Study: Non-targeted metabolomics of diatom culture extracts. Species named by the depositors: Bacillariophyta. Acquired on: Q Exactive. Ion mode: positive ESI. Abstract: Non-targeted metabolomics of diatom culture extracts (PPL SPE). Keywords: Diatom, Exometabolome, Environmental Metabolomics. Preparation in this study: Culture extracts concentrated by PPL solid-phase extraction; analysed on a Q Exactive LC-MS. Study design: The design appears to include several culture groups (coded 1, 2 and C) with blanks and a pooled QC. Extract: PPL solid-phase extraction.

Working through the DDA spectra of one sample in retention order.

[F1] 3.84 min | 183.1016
91.055 | 3 "C7H7+ (C3H8O3 lost)"; 93.070 | 9 "C7H9+ (C3H6O3 lost)"; 95.049 | 4 "C6H7O+ (C4H8O2 lost)"; 95.086 | 8 "C7H11+ (C3H4O3 lost)"; 105.070 | 6 "C8H9+ (C2H6O3 lost)"; 109.065 | 4 "C7H9O+ (C3H6O2 lost)"; 109.101 | 12 "C8H13+ (C2H2O3 lost)"; 119.086 | 18 "C9H11+ (CH2O2 + H2O lost)"; 121.101 | 25; 123.064 | 6; 123.080 | 11; 125.060 | 3; 137.060 | 3 "C8H9O2+ (C2H6O lost)"; 137.096 | 14 "C9H13O+ (CH2O2 lost)"; 147.080 | 10 "C10H11O+ (2 H2O lost)"; 165.074 | 3; 165.091 | 19 "C10H13O2+ (H2O lost)"; 183.101 | 100 "precursor"
Assignment: Level 3: related to the [M+H]+ ion of Loliolide, CC1(C)CC(O)CC2(C)OC(=O)C=C12, with -CH2 (-14.0157 Da). Ion C10H15O3+, neutral C10H14O3. Likely change: one CH2 fewer (demethylated form or lower homolog). The scaffold is a hypothesis.

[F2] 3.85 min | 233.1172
83.050 | 32 "C5H7O+"; 93.070 | 17 "C7H9+"; 105.070 | 8 "C8H9+"; 121.065 | 41 "C8H9O+"; 123.081 | 100; 147.080 | 24 "C10H11O+ (C4H6O2 lost)"; 149.060 | 38 "C9H9O2+ (C5H8O lost)"; 159.117 | 10 "C12H15+ (C2H2O3 lost)"; 163.112 | 26 "C11H15O+ (C3H2O2 lost)"; 173.096 | 13 "C12H13O+ (C2H4O2 lost)"; 175.075 | 16 "C11H11O2+ (C3H6O lost)"; 177.055 | 23 "C10H9O3+ (C4H8 lost)"; 181.049 | 14; 187.112 | 15 "C13H15O+ (CH2O2 lost)"; 189.127 | 27 "C13H17O+ (CO2 lost)"; 191.106 | 13 "C12H15O2+ (C2H2O lost)"; 205.122 | 16 "C13H17O2+ (CO lost)"; 215.082 | 12
Assignment: The ion is C14H17O3+. Confidence 1.00.

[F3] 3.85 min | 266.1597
83.086 | 6 "C6H11+"; 93.070 | 13 "C7H9+"; 97.065 | 70 "C6H9O+"; 101.060 | 20 "C5H9O2+"; 111.081 | 22 "C7H11O+"; 115.076 | 23 "C6H11O2+"; 117.055 | 69 "C5H9O3+"; 121.065 | 6 "C8H9O+"; 125.060 | 38 "C7H9O2+"; 139.075 | 100 "C8H11O2+"; 153.091 | 6 "C9H13O2+"; 157.086 | 8 "C8H13O3+"; 167.070 | 37 "C9H11O3+ (C2H13NO3 lost)"; 171.101 | 92 "C9H15O3+ (C2H9NO3 lost)"; 177.112 | 7 "C8H17O4+ (C3H7NO2 lost)"; 199.096 | 30 "C10H15O4+ (CH9NO2 lost)"; 248.129 | 4
Assignment: C11H24NO6+; most likely C11H20O6 as [M+NH4]+. No structure assigned. Confidence 0.99.
